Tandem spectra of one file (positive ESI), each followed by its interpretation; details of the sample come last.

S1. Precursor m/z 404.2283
strong (>30%): 387.2023 [C19H31O8+] 111.0441 [C6H7O2+]
medium (5-30%): 129.0547 [C6H9O3+] 201.1118 [C10H17O4+] 101.0597 [C5H9O2+] 169.0863 [C9H13O3+] 187.0966 [C9H15O4+] 147.0653 [C6H11O4+] 83.0493 [C5H7O+] 95.0856 [C7H11+] 183.1016 [C10H15O3+] 287.1642 [C18H23O3+] 369.2065 109.0650 [C7H9O+] 107.0855 [C8H11+] 155.1070 [C9H15O2+] 133.1009 [C10H13+] 99.0441 [C5H7O2+] 123.0809 [C8H11O+] 245.1532 [C16H21O2+] 109.1013 [C8H13+] 137.0964 [C9H13O+] 81.0701 [C6H9+] 369.0885 97.0649 [C6H9O+] 85.0648 [C5H9O+]
weak (<5%): 229.1222 323.2004 121.1013 [C9H13+] 149.0965 [C10H13O+] 105.0700 [C8H9+] 147.1172 [C11H15+] 269.1538 [C18H21O2+] 171.1173 [C13H15+] 341.2122 305.1762
Call: Ion C19H34NO8+, likely [M+NH4]+ of C19H30O8; structure open. Estimated probability 0.95. It comes off at 556 s.

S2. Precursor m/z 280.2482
strong (>30%): 89.0598 151.0966 [C6H15O4+] 263.2220 [C14H31O4+] 133.0860
weak (<5%): 107.0704 [C4H11O3+] 201.1848 [C12H25O2+]
Call: Ion C14H34NO4+, likely [M+NH4]+ of C14H30O4; structure open. Estimated probability 0.98. It comes off at 566 s.
Chance of each structure for C14H30O4 [M+NH4]+: 2-[2-(2-octoxyethoxy)ethoxy]ethanol, CCCCCCCCOCCOCCOCCO (0.43) | not listed (0.57)

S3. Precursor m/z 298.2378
strong (>30%): 263.2007 [C17H27O2+]
medium (5-30%): 239.2370 [C16H31O+] 217.1590 [C15H21O+] 245.1537 245.1901 [C17H25O+] 95.0856 [C7H11+] 149.1326 [C11H17+] 263.1653 187.1481 [C14H19+] 227.1795 [C17H23+] 135.1168 [C10H15+] 109.1013 [C8H13+] 81.0701 [C6H9+] 107.0856 [C8H11+] 121.1013 [C9H13+] 123.0806 [C8H11O+] 281.2111 [C17H29O3+] 207.1382 83.0857 [C6H11+] 147.1167 [C11H15+] 167.1069 [C10H15O2+] 189.1271 298.2381 [precursor] 149.0964 [C10H13O+]
weak (<5%): 203.1795 [C15H23+] 93.0699 [C7H9+] 145.1012 [C11H13+] 193.1223 99.0440 [C5H7O2+] 171.1167 280.2286
Call: Ion C17H32NO3+, likely [M+NH4]+ of C17H28O3; structure open. Estimated probability 0.95. It comes off at 574 s.

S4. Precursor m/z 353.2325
strong (>30%): 317.2120 [C20H29O3+] 85.1014 [C6H13+] 95.0856 [C7H11+] 191.1068 [C12H15O2+]
medium (5-30%): 163.0755 [C10H11O2+] 107.0856 [C8H11+] 109.1012 [C8H13+] 81.0701 [C6H9+] 353.2310 [precursor] 317.2476 123.0804 [C8H11O+] 125.0961 [C8H13O+] 135.1171 [C10H15+] 93.0698 [C7H9+] 175.1123 [C12H15O+] 145.1012 [C11H13+] 121.1014 [C9H13+] 141.0911 [C8H13O2+] 119.0859 [C9H11+] 135.0809 [C9H11O+] 161.1328 [C12H17+] 137.0960 [C9H13O+] 299.2367 97.1014 [C7H13+] 101.0598 [C5H9O2+] 173.1329 [C13H17+] 159.1167 [C12H15+] 287.2378 79.0545 [C6H7+] 149.0963 [C10H13O+] 335.2212 [C20H31O4+] 181.1229 [C11H17O2+] 109.0649 [C7H9O+] 105.0701 [C8H9+] 185.1325 [C14H17+] 131.0853 [C10H11+]
Call: The ion is C20H33O5+. Estimated probability 1.00. It comes off at 579 s.

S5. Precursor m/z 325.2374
strong (>30%): 275.2011 [C18H27O2+] 95.0856 [C7H11+] 155.1069 81.0701 [C6H9+] 109.1013 [C8H13+] 121.1013 [C9H13+] 307.2276 [C19H31O3+]
medium (5-30%): 151.1118 [C10H15O+] 107.0857 [C8H11+] 93.0700 [C7H9+] 135.1170 [C10H15+] 325.2390 [precursor] 247.2062 163.1118 [C11H15O+] 113.0963 205.1952 141.1277 123.1169 [C9H15+] 139.1116 [C9H15O+] 159.1171 [C12H15+] 83.0857 [C6H11+] 147.1169 [C11H15+] 119.0856 [C9H11+] 105.0701 [C8H9+] 149.0965 [C10H13O+] 85.1014 123.0804 [C8H11O+] 149.1325 [C11H17+] 133.1009 [C10H13+] 79.0547 [C6H7+] 135.0807 [C9H11O+] 145.1013 [C11H13+] 293.1528 97.0648 [C6H9O+] 109.0645 [C7H9O+] 83.0494 [C5H7O+]
Call: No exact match. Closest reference: FA 18:2;O3 ([M+H-H2O]+ 311.2217), shifted by +14.0157 (+CH2). That gives C19H33O4+. The formula is firmer than the structure. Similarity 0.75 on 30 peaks. It comes off at 583 s.

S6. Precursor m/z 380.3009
strong (>30%): 173.1538 [C10H21O2+] 115.0755 [C6H11O2+] 115.1119 [C7H15O+]
medium (5-30%): 117.0909 [C6H13O2+] 97.0648 [C6H9O+] 81.0701 [C6H9+] 95.0855 [C7H11+] 119.0857 [C9H11+] 105.0698 [C8H9+] 107.0858 [C8H11+] 93.0701 [C7H9+] 109.1013 [C8H13+] 171.1382 [C10H19O2+] 95.0491 [C6H7O+] 363.2166 345.2403 85.0648 [C5H9O+] 151.0965 [C6H15O4+] 97.1013 [C7H13+] 345.2062 175.1120 [C12H15O+] 133.1012 [C10H13+] 109.0650 [C7H9O+] 79.0545 [C6H7+] 89.0597 [C4H9O2+] 137.0960 [C9H13O+] 147.1172 [C11H15+] 205.1225 [C13H17O2+] 121.1010 [C9H13+] 145.1012 [C11H13+] 247.9689 129.1277 [C8H17O+] 123.0806 [C8H11O+] 135.1169 [C10H15+] 331.1900 111.0805 [C7H11O+]
Call: Ion C19H42NO6+, likely [M+NH4]+ of C19H38O6; structure open. Estimated probability 0.93. It comes off at 592 s.

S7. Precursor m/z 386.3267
strong (>30%): 333.2790 [C22H37O2+] 228.1960 [C13H26NO2+] 95.0856 [C7H11+] 81.0701 [C6H9+] 175.1482 [C13H19+] 109.1012 [C8H13+] 223.1698 350.3060 [C22H40NO2+] 121.1013 [C9H13+] 107.0856 [C8H11+] 147.1170 [C11H15+] 93.0699 [C7H9+] 193.1588 [C13H21O+] 133.1013 [C10H13+]
medium (5-30%): 83.0857 [C6H11+] 135.1169 [C10H15+] 97.1013 [C7H13+] 226.1802 [C13H24NO2+] 258.2064 [C14H28NO3+] 119.0857 [C9H11+] 161.1328 [C12H17+] 386.3266 [precursor] 187.1481 [C14H19+] 291.1868 213.1603 105.0699 [C8H9+] 351.2889 [C22H39O3+] 97.0649 [C6H9O+] 123.1168 [C9H15+] 211.1695 [C13H23O2+] 163.1485 [C12H19+] 111.0804 [C7H11O+] 137.0964 [C9H13O+] 149.1325 [C11H17+] 214.1804 [C12H24NO2+] 125.0961 [C8H13O+]
Call: Ion formula probably C22H44NO4+. Estimated probability 0.75. It comes off at 593 s.

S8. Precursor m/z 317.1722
strong (>30%): 317.1729 [precursor]
medium (5-30%): 199.1329 [C11H19O3+] 197.1172 [C11H17O3+] 299.2004 123.0806 [C8H11O+] 109.1012 [C8H13+] 95.0856 [C7H11+] 81.0702 [C6H9+] 151.0755 [C9H11O2+] 107.0855 [C8H11+] 217.1588 [C15H21O+] 119.0857 [C9H11+] 133.1015 [C10H13+] 257.1542 [C17H21O2+] 285.1489 145.1014 [C11H13+] 93.0700 [C7H9+] 101.0600 [C5H9O2+] 257.1903 271.2053 121.1010 [C9H13+] 139.1116 [C9H15O+] 135.0805 [C9H11O+] 129.0546 [C6H9O3+] 83.0858 [C6H11+] 159.1172 [C12H15+] 161.0962 [C11H13O+] 268.1990 147.1166 [C11H15+] 137.0962 [C9H13O+] 157.1012 [C12H13+] 161.1328 [C12H17+] 175.1118 [C12H15O+] 95.0491 [C6H7O+] 109.0650 [C7H9O+] 171.1168 [C13H15+]
Call: The ion is C17H26NaO4+. Another ion of the same compound would help confirm this. Estimated probability 0.94. It comes off at 597 s.

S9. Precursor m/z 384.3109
strong (>30%): 349.2740 [C22H37O3+] 331.2634 [C22H35O2+] 348.2902 [C22H38NO2+] 81.0701 [C6H9+] 95.0856 [C7H11+]
medium (5-30%): 219.1382 321.2427 [C20H33O3+] 366.3007 [C22H40NO3+] 109.1013 [C8H13+] 303.2680 [C21H35O+] 179.1432 [C12H19O+] 93.0700 [C7H9+] 121.1013 [C9H13+] 212.1647 [C12H22NO2+] 133.1013 [C10H13+] 107.0855 [C8H11+] 161.1324 [C12H17+] 119.0859 [C9H11+] 147.1167 [C11H15+] 135.1170 [C10H15+] 313.2523 [C22H33O+] 83.0858 [C6H11+] 145.1012 [C11H13+] 233.1895 149.1328 [C11H17+] 105.0700 [C8H9+] 289.2161 [C19H29O2+] 95.0493 [C6H7O+] 85.0650 [C5H9O+] 79.0544 [C6H7+] 125.0962 [C8H13O+] 99.0807 [C6H11O+] 123.1171 [C9H15+] 159.1169 [C12H15+] 123.0809 [C8H11O+] 173.1320 [C13H17+]
Call: The ion is C22H42NO4+. Estimated probability 0.99. It comes off at 598 s.

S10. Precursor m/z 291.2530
strong (>30%): 89.0598 85.1014 [C6H13+] 151.0967 [C6H15O4+] 249.1852
medium (5-30%): 133.0860 231.1384 273.1854 83.0859 [C6H11+]
weak (<5%): 107.0703 [C4H11O3+] 99.0442 [C5H7O2+] 161.0964
Call: Ion C16H35O4+, likely [M+H]+ of C16H34O4; structure open. Likely class: Organooxygen compounds. Estimated probability 0.95. It comes off at 604 s.
Chance of each structure for C16H34O4 [M+H]+: 2-[2-(2-decoxyethoxy)ethoxy]ethanol, CCCCCCCCCCOCCOCCOCCO (0.30) | 2-[2-[2-(8-methylnonoxy)ethoxy]ethoxy]ethanol, CC(C)CCCCCCCOCCOCCOCCO (0.16) | 2-[2-[2-(7-methylnonoxy)ethoxy]ethoxy]ethanol, CCC(C)CCCCCCOCCOCCOCCO (0.06) | 2-[2-[2-(3-methylnonoxy)ethoxy]ethoxy]ethanol, CCCCCCC(C)CCOCCOCCOCCO (0.06) | not listed (0.42)

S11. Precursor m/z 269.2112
strong (>30%): 155.1067 [C9H15O2+]
medium (5-30%): 141.1275 [C9H17O+] 223.2059 [C15H27O+] 81.0701 [C6H9+] 95.0856 [C7H11+] 85.1013 [C6H13+]
weak (<5%): 113.0961 [C7H13O+] 251.2008 [C16H27O2+] 109.1013 [C8H13+]
Call: The ion is C16H29O3+. Estimated probability 0.99. It comes off at 604 s.

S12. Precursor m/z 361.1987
strong (>30%): 361.1994 [precursor] 329.1730 [C18H26NaO4+]
medium (5-30%): 135.0807 [C9H11O+] 107.0857 [C8H11+] 81.0702 [C6H9+] 95.0858 [C7H11+] 133.1018 [C10H13+] 105.0699 [C8H9+] 119.0852 [C9H11+]
weak (<5%): 121.1013 [C9H13+] 109.1012 [C8H13+] 145.1017 [C11H13+] 95.0492 [C6H7O+] 93.0700 [C7H9+] 161.0964 [C11H13O+] 312.1706 269.1551 137.0964 [C9H13O+] 109.0651 [C7H9O+] 233.1546 [C15H21O2+] 125.0962 [C8H13O+] 123.0806 [C8H11O+] 233.0801 157.1012 [C12H13+] 123.1167 [C9H15+] 159.1174 [C12H15+] 131.0858 [C10H11+] 133.0650 [C9H9O+] 171.1171 [C13H15+]
Call: Ion C19H30NaO5+, likely [M+Na]+ of C19H30O5; structure open. Estimated probability 0.92. It comes off at 605 s.

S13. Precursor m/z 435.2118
strong (>30%): 321.1441 [C12H27NaO6P+]
medium (5-30%): 146.9818 [C2H5NaO4P+] 115.0755 [C6H11O2+] 221.0550 [C6H15NaO5P+] 435.2127 [precursor] 307.1889 203.0445 [C6H13NaO4P+] 140.0378
Call: Ion C18H37NaO8P+, likely [M+Na]+ of C18H37O8P; structure open. Estimated probability 0.95. It comes off at 607 s.
Chance of each structure for C18H37O8P [M+Na]+: bis(2-butoxyethyl) 2-(4-oxobutoxy)ethyl phosphate, CCCCOCCOP(=O)(OCCOCCCC)OCCOCCCC=O (0.11) | CCCCOCCOP(=O)(OCCOCCCC)OCCOC(=O)CCC (in silico) (0.08) | CCCCOCCOP(=O)(OCCOCCCC)OCCOC(=O)C(C)C (in silico) (0.03) | not listed (0.78)

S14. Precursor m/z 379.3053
strong (>30%): 89.0598 [C4H9O2+] 81.0700 [C6H9+] 133.0862 [C6H13O3+] 95.0858 [C7H11+]
medium (5-30%): 107.0859 [C8H11+] 109.1011 [C8H13+] 135.1168 [C10H15+] 93.0700 [C7H9+] 163.0751 123.0805 [C8H11O+] 119.0853 [C9H11+] 121.1011 [C9H13+] 133.1011 [C10H13+] 316.2630 141.1273 [C9H17O+] 109.0652 [C7H9O+] 85.1013 [C6H13+] 171.1169 [C13H15+] 105.0699 [C8H9+] 79.0545 [C6H7+] 137.0960 [C9H13O+] 91.0543 [C7H7+] 347.1857 149.0961 [C10H13O+] 157.1012 [C12H13+] 145.1011 [C11H13+] 362.2703 97.0647 [C6H9O+] 85.0650 [C5H9O+] 135.0809 [C9H11O+] 105.0337 [C7H5O+] 301.1812 165.0913 [C10H13O2+] 182.1542 159.1167 [C12H15+] 181.1228 [C11H17O2+]
Call: Ion C20H43O6+, likely [M+H]+ of C20H42O6; structure open. Estimated probability 0.92. It comes off at 617 s.

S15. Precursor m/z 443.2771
strong (>30%): 89.0598 [C4H9O2+] 145.1224 [C8H17O2+]
medium (5-30%): 199.0731 [C6H16O5P+] 101.0962 [C6H13O+] 426.2405
weak (<5%): 126.0914 299.1623 [C12H28O6P+]
Call: Ion C20H44O8P+, likely [M+H]+ of C20H43O8P; structure open. Likely class: Organic phosphoric acids and derivatives. Estimated probability 0.97. It comes off at 621 s.
Chance of each structure for C20H43O8P [M+H]+: CCCCOCCOCCOP(=O)(OCCOCCCC)OCCOCCCC (in silico) (0.09) | CCCCOCCOCCOP(=O)(OCCCC)OCCOCCOCCCC (in silico) (0.08) | not listed (0.83)

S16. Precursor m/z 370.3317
strong (>30%): 335.2941 [C22H39O2+] 95.0856 [C7H11+] 81.0701 [C6H9+] 109.1010 [C8H13+] 243.1958 [C14H27O3+] 107.0858 [C8H11+] 352.3219 [C22H42NO2+] 123.1168 [C9H15+] 83.0858 [C6H11+]
medium (5-30%): 121.1012 [C9H13+] 93.0699 [C7H9+] 119.0856 [C9H11+] 228.1957 [C13H26NO2+] 214.1800 [C12H24NO2+] 135.1166 [C10H15+] 97.1012 [C7H13+] 133.1012 [C10H13+] 161.1325 [C12H17+] 85.0648 [C5H9O+] 226.1805 [C13H24NO2+] 179.1427 [C12H19O+] 242.2121 [C14H28NO2+] 317.2817 147.1169 [C11H15+] 175.1475 [C13H19+] 163.1475 [C12H19+] 79.0544 [C6H7+] 193.1589 [C13H21O+] 159.1171 [C12H15+] 209.1545 105.0697 [C8H9+] 325.3312 97.0651 [C6H9O+] 335.2556 149.1326 [C11H17+] 299.2731 [C22H35+]
Call: Ion C22H44NO3+, likely [M+H]+ of C22H43NO3; structure open. Estimated probability 0.78. It comes off at 621 s.

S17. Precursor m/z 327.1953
strong (>30%): 327.1954 [precursor] 161.0961 [C11H13O+] 165.0910 [C10H13O2+] 162.1039 [C11H14O+•] 133.1011 [C10H13+]
medium (5-30%): 121.1011 [C9H13+] 147.0804 [C10H11O+] 105.0699 [C8H9+] 295.1693 [C20H23O2+] 277.1588 [C20H21O+] 166.0988 [C10H14O2+•] 119.0855 [C9H11+] 161.0599 [C10H9O2+] 193.0858 [C11H13O3+] 95.0855 [C7H11+] 81.0700 [C6H9+] 133.0648 [C9H9O+] 309.1848 [C21H25O2+] 137.0598 [C8H9O2+] 137.0960 [C9H13O+] 99.0917 175.0753 [C11H11O2+] 109.1012 [C8H13+] 91.0542 [C7H7+] 189.0909 [C12H13O2+] 123.0804 [C8H11O+] 139.0753 [C8H11O2+] 262.1352 93.0699 [C7H9+] 239.1066 [C16H15O2+]
weak (<5%): 107.0855 [C8H11+] 249.1639 [C19H21+] 211.1117 [C15H15O+] 217.1954 151.0754 [C9H11O2+] 109.0648 [C7H9O+]
Call: The ion is C21H27O3+. Estimated probability 1.00. It comes off at 624 s.

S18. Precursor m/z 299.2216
strong (>30%): 95.0856 [C7H11+] 127.1119 [C8H15O+] 203.1797 [C15H23+] 239.2008 [C15H27O2+] 155.0704 [C8H11O3+] 109.1013 [C8H13+] 221.1904 [C15H25O+] 119.0857 [C9H11+] 101.0598 [C5H9O2+] 81.0701 [C6H9+] 281.2120 [C17H29O3+] 249.1853 [C16H25O2+]
medium (5-30%): 133.1014 [C10H13+] 123.1169 [C9H15+] 231.1744 [C16H23O+] 121.1012 [C9H13+] 285.2061 [C16H29O4+] 83.0857 [C6H11+] 97.1013 [C7H13+] 267.1976 147.1171 [C11H15+] 263.2015 [C17H27O2+] 105.0700 [C8H9+] 95.0492 [C6H7O+] 107.0856 [C8H11+] 93.0699 [C7H9+] 199.0732 299.2247 [precursor] 97.0649 [C6H9O+] 179.1800 [C13H23+] 79.0544 [C6H7+] 161.1325 [C12H17+] 91.0542 [C7H7+] 127.0751 [C7H11O2+] 137.0960 [C9H13O+] 179.1068
Call: The ion is C17H31O4+. Estimated probability 1.00. It comes off at 624 s.

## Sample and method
Source given for the study: Ocean Environmental Samples
MS platform: Q Exactive
Run details: method: Q Exactive LC-MS
Project: 220420 PlumesBlooms EnvMetabOrbi
Tags: Ocean
